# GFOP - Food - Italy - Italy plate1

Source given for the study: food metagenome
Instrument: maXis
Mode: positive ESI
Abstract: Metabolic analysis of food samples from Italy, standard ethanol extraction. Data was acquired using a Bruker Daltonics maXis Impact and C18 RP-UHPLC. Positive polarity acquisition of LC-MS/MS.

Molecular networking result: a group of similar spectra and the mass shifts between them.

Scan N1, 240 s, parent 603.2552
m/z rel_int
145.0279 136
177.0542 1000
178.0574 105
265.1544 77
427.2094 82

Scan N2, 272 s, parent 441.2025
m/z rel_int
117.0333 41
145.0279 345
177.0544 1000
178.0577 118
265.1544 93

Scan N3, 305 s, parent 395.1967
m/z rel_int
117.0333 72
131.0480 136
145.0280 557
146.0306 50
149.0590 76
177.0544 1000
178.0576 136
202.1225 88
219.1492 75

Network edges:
N2 = N3 +CH2O2 (46.0058)
N1 = N2 +C6H10O5 (162.0527)

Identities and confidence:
N2: Neutral losses: C10H8O3 (a feruloyl unit) to 265.1544. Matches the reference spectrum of Diferuloyl putrescine. Formula C24H28N2O6, ion [M+H]+, structure COc1cc(C=CC(=O)NCCCCNC(=O)C=Cc2ccc(O)c(OC)c2)ccc1O. Class: Benzenoids / Phenols.
N3: Peaks explained: 202.1225 C13H16NO+, 145.0280 C9H5O2+, 131.0480 C9H7O+. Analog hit: Diferuloyl putrescine | COc1cc(C=CC(=O)NCCCCNC(=O)C=Cc2ccc(O)c(OC)c2)ccc1O | [M+H]+ | delta -46.0055 | -CH2O2. Formula C23H26N2O4, [M+H]+. The scaffold is a hypothesis.
N1: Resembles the [M+H]+ spectrum of Diferuloyl putrescine (COc1cc(C=CC(=O)NCCCCNC(=O)C=Cc2ccc(O)c(OC)c2)ccc1O, m/z 441.2020); the precursor differs by +C6H10O5. Ion C30H39N2O11+, neutral C30H38N2O11. The formula is firmer than the structure.
